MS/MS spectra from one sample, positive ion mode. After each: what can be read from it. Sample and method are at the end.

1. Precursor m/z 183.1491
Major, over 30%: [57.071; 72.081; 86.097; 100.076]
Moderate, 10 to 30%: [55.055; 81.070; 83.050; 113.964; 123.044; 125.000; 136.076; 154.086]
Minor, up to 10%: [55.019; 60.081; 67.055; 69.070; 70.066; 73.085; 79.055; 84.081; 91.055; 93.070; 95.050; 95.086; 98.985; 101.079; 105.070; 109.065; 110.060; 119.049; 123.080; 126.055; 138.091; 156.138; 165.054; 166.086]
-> Composition C10H19N2O+; not identified further. (p = 0.91). Eluted at 153 s.
Annotated peaks: m/z 55.019 C3H3O+; m/z 55.055 C4H7+; m/z 57.071 C4H9+; m/z 60.081 C3H10N+; m/z 67.055 C5H7+; m/z 69.070 C5H9+; m/z 70.066 C4H8N+; m/z 72.081 C4H10N+; m/z 79.055 C6H7+; m/z 81.070 C6H9+; m/z 83.050 C5H7O+; m/z 84.081 C5H10N+ (C5H9NO lost); m/z 86.097 C5H12N+ (C5H7NO lost); m/z 91.055 C7H7+ (C3H12N2O lost); m/z 93.070 C7H9+ (C3H10N2O lost); m/z 95.050 C6H7O+ (C4H12N2 lost); m/z 95.086 C7H11+ (C3H8N2O lost); m/z 100.076 C5H10NO+ (C5H9N lost); m/z 105.070 C8H9+ (C2H10N2O lost); m/z 109.065 C7H9O+ (C3H10N2 lost); m/z 110.060 C6H8NO+ (C4H11N lost); m/z 123.080 C8H11O+ (C2H8N2 lost); m/z 138.091 C8H12NO+ (C2H7N lost); m/z 156.138 C9H18NO+ (HCN lost)

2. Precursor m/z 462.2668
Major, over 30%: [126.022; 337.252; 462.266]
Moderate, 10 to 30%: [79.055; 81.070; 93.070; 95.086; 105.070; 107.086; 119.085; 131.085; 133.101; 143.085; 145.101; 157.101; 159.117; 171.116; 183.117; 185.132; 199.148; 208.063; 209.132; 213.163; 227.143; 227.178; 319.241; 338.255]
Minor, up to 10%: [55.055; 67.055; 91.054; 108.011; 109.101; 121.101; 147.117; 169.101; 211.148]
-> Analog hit: Taurocholic acid | CC(CCC(=O)NCCS(=O)(=O)O)C1CCC2C3C(O)CC4CC(O)CCC4(C)C3CC(O)C12C | [M+H-2H2O]+ | delta -18.0106 | -H2O. That gives C26H40NO4S+. The scaffold is a hypothesis. Eluted at 153 s.
Annotated peaks: m/z 55.055 C4H7+; m/z 67.055 C5H7+; m/z 79.055 C6H7+; m/z 81.070 C6H9+; m/z 91.054 C7H7+; m/z 93.070 C7H9+; m/z 95.086 C7H11+; m/z 105.070 C8H9+; m/z 107.086 C8H11+; m/z 108.011 C2H6NO2S+; m/z 109.101 C8H13+; m/z 119.085 C9H11+; m/z 121.101 C9H13+; m/z 126.022 C2H8NO3S+; m/z 131.085 C10H11+; m/z 133.101 C10H13+; m/z 143.085 C11H11+; m/z 145.101 C11H13+; m/z 147.117 C11H15+; m/z 157.101 C12H13+; m/z 159.117 C12H15+; m/z 169.101 C13H13+; m/z 171.116 C13H15+; m/z 183.117 C14H15+; m/z 185.132 C14H17+; m/z 199.148 C15H19+; m/z 208.063 C7H14NO4S+; m/z 209.132 C16H17+; m/z 211.148 C16H19+; m/z 213.163 C16H21+; m/z 319.241 C24H31+; m/z 337.252 C24H33O+; m/z 462.266 C26H40NO4S+ (precursor)

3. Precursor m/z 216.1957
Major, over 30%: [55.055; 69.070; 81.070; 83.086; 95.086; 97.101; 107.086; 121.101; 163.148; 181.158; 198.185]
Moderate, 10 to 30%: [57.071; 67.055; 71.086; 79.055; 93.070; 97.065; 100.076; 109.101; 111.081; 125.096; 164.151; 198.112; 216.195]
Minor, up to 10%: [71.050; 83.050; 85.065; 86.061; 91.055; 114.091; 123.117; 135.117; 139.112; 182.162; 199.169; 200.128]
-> Composition C12H26NO2+; not identified further. (p = 1.00). Eluted at 154 s.
Annotated peaks: m/z 55.055 C4H7+; m/z 57.071 C4H9+; m/z 67.055 C5H7+; m/z 69.070 C5H9+; m/z 71.050 C4H7O+; m/z 71.086 C5H11+; m/z 79.055 C6H7+; m/z 81.070 C6H9+; m/z 83.050 C5H7O+; m/z 83.086 C6H11+; m/z 85.065 C5H9O+; m/z 86.061 C4H8NO+; m/z 91.055 C7H7+; m/z 93.070 C7H9+; m/z 95.086 C7H11+; m/z 97.065 C6H9O+; m/z 97.101 C7H13+; m/z 100.076 C5H10NO+; m/z 107.086 C8H11+; m/z 109.101 C8H13+; m/z 111.081 C7H11O+; m/z 114.091 C6H12NO+; m/z 121.101 C9H13+ (C3H13NO2 lost); m/z 123.117 C9H15+ (C3H11NO2 lost); m/z 135.117 C10H15+ (C2H11NO2 lost); m/z 139.112 C9H15O+ (C3H11NO lost); m/z 163.148 C12H19+ (2 H2O + NH3 lost); m/z 181.158 C12H21O+ (H2O + NH3 lost); m/z 198.185 C12H24NO+ (H2O lost); m/z 199.169 C12H23O2+ (NH3 lost); m/z 216.195 C12H26NO2+ (precursor)

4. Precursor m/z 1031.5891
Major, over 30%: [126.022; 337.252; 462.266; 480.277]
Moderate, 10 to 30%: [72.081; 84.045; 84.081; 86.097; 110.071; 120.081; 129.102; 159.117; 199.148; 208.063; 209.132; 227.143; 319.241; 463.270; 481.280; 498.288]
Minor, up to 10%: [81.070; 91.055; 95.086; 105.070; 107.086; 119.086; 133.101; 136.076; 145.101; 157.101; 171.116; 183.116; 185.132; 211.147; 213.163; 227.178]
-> Composition C52H91N2O14S2+; not identified further. (p = 1.00). Eluted at 154 s.
Annotated peaks: m/z 72.081 C4H10N+; m/z 81.070 C6H9+; m/z 84.045 C4H6NO+; m/z 84.081 C5H10N+; m/z 86.097 C5H12N+; m/z 91.055 C7H7+; m/z 95.086 C7H11+; m/z 105.070 C8H9+; m/z 107.086 C8H11+; m/z 119.086 C9H11+; m/z 120.081 C8H10N+; m/z 126.022 C2H8NO3S+; m/z 129.102 C6H13N2O+; m/z 133.101 C10H13+; m/z 136.076 C8H10NO+; m/z 145.101 C11H13+; m/z 157.101 C12H13+; m/z 159.117 C12H15+; m/z 171.116 C13H15+; m/z 183.116 C14H15+; m/z 185.132 C14H17+; m/z 199.148 C15H19+; m/z 211.147 C16H19+; m/z 213.163 C16H21+; m/z 227.143 C16H19O+
Chance of each structure for C26H45NO7S [2M+H]+: Taurocholic acid, CC(CCC(=O)NCCS(=O)(=O)O)C1CCC2C3C(O)CC4CC(O)CCC4(C)C3CC(O)C12C, p=0.30; none of these, p=0.70

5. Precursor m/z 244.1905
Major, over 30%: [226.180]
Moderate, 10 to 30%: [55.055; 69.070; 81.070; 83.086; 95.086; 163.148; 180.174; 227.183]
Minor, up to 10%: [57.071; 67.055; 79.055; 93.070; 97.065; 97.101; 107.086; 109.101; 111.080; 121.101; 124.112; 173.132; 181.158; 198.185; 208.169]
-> Likely formula C13H25NO3 ([M+H]+, ion C13H26NO3+). (p = 0.97). Eluted at 156 s.
Annotated peaks: m/z 55.055 C4H7+; m/z 57.071 C4H9+; m/z 67.055 C5H7+; m/z 69.070 C5H9+; m/z 79.055 C6H7+; m/z 81.070 C6H9+; m/z 83.086 C6H11+; m/z 93.070 C7H9+; m/z 95.086 C7H11+; m/z 97.065 C6H9O+; m/z 97.101 C7H13+; m/z 107.086 C8H11+; m/z 109.101 C8H13+; m/z 121.101 C9H13+; m/z 163.148 C12H19+ (CH7NO3 lost); m/z 180.174 C12H22N+ (CH2O2 + H2O lost); m/z 181.158 C12H21O+ (CH5NO2 lost); m/z 208.169 C13H22NO+ (2 H2O lost); m/z 226.180 C13H24NO2+ (H2O lost)
Chance of each structure for C13H25NO3 [M+H]+: 13-amino-13-oxotridecanoic acid, NC(=O)CCCCCCCCCCCC(=O)O (in silico), p=0.21; none of these, p=0.79

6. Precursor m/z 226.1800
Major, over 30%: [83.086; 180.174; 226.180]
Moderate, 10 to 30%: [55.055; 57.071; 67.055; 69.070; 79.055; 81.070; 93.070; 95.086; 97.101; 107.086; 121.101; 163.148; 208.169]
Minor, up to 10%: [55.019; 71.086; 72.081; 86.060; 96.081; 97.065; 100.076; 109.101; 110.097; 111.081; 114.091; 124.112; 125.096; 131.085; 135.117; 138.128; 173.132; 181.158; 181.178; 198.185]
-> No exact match. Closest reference: FA 13:1;O2 ([M+H-H2O]+ 227.1642), shifted by -0.9840 (+HN -O). Ion formula C13H24NO2+. Reads as O replaced by NH (such as acid to amide). The scaffold is a hypothesis. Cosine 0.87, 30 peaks. Co-elutes with scan 5, which gives this ion as a fragment: possibly formed in the source. Eluted at 156 s.
Annotated peaks: m/z 55.019 C3H3O+; m/z 55.055 C4H7+; m/z 57.071 C4H9+; m/z 67.055 C5H7+; m/z 69.070 C5H9+; m/z 71.086 C5H11+; m/z 72.081 C4H10N+; m/z 79.055 C6H7+; m/z 81.070 C6H9+; m/z 83.086 C6H11+; m/z 93.070 C7H9+; m/z 95.086 C7H11+; m/z 96.081 C6H10N+; m/z 97.065 C6H9O+; m/z 97.101 C7H13+; m/z 100.076 C5H10NO+; m/z 107.086 C8H11+; m/z 109.101 C8H13+; m/z 110.097 C7H12N+; m/z 111.081 C7H11O+; m/z 114.091 C6H12NO+; m/z 121.101 C9H13+; m/z 124.112 C8H14N+; m/z 125.096 C8H13O+; m/z 135.117 C10H15+ (C3H9NO2 lost); m/z 138.128 C9H16N+ (C4H8O2 lost); m/z 163.148 C12H19+ (CH5NO2 lost); m/z 180.174 C12H22N+ (CH2O2 lost); m/z 181.158 C12H21O+ (CH3NO lost); m/z 226.180 C13H24NO2+ (precursor)

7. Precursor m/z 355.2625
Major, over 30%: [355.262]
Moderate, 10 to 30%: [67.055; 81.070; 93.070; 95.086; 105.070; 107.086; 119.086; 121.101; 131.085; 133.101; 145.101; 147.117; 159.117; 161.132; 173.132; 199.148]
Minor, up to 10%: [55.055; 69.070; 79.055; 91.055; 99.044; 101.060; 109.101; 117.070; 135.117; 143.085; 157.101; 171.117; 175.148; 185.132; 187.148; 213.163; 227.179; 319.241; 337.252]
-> Composition C24H35O2+; not identified further. Possibly formed in the source. (p = 1.00). Eluted at 156 s.
Annotated peaks: m/z 55.055 C4H7+; m/z 67.055 C5H7+; m/z 69.070 C5H9+; m/z 79.055 C6H7+; m/z 81.070 C6H9+; m/z 91.055 C7H7+; m/z 93.070 C7H9+; m/z 95.086 C7H11+; m/z 99.044 C5H7O2+; m/z 101.060 C5H9O2+; m/z 105.070 C8H9+; m/z 107.086 C8H11+; m/z 109.101 C8H13+; m/z 117.070 C9H9+; m/z 119.086 C9H11+; m/z 121.101 C9H13+; m/z 131.085 C10H11+; m/z 133.101 C10H13+; m/z 135.117 C10H15+; m/z 143.085 C11H11+; m/z 145.101 C11H13+; m/z 147.117 C11H15+; m/z 157.101 C12H13+; m/z 159.117 C12H15+; m/z 161.132 C12H17+; m/z 171.117 C13H15+; m/z 173.132 C13H17+; m/z 175.148 C13H19+; m/z 185.132 C14H17+; m/z 187.148 C14H19+; m/z 199.148 C15H19+; m/z 213.163 C16H21+; m/z 319.241 C24H31+ (2 H2O lost); m/z 337.252 C24H33O+ (H2O lost); m/z 355.262 C24H35O2+ (precursor)

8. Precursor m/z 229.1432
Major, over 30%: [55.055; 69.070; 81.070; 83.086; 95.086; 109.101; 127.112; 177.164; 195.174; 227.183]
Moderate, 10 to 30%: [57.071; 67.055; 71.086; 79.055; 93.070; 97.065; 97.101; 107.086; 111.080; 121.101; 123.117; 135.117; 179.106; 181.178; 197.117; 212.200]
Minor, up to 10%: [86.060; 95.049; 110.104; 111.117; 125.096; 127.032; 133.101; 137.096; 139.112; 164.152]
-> Likely formula C12H20O4 ([M+H]+, ion C12H21O4+). (p = 0.91). Eluted at 157 s.
Annotated peaks: m/z 55.055 C4H7+; m/z 57.071 C4H9+; m/z 67.055 C5H7+; m/z 69.070 C5H9+; m/z 71.086 C5H11+; m/z 79.055 C6H7+; m/z 81.070 C6H9+; m/z 83.086 C6H11+; m/z 93.070 C7H9+; m/z 95.049 C6H7O+; m/z 95.086 C7H11+; m/z 97.065 C6H9O+; m/z 97.101 C7H13+; m/z 107.086 C8H11+; m/z 109.101 C8H13+; m/z 111.080 C7H11O+; m/z 111.117 C8H15+; m/z 121.101 C9H13+; m/z 123.117 C9H15+; m/z 125.096 C8H13O+; m/z 127.112 C8H15O+; m/z 133.101 C10H13+ (C2H8O4 lost); m/z 135.117 C10H15+ (C2H6O4 lost); m/z 137.096 C9H13O+ (C3H8O3 lost); m/z 139.112 C9H15O+ (C3H6O3 lost); m/z 179.106 C11H15O2+ (CH6O2 lost); m/z 197.117 C11H17O3+ (CH4O lost)

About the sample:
Organism: Mus musculus
MS platform: Q Exactive Plus
This injection: strain: C3H/HeJ; method: C8 column, positive mode, Q Exactive Plus; health: acute Chagas disease; material: liver; time: 17 days after infection; treatment: infected, vehicle (water)
Project: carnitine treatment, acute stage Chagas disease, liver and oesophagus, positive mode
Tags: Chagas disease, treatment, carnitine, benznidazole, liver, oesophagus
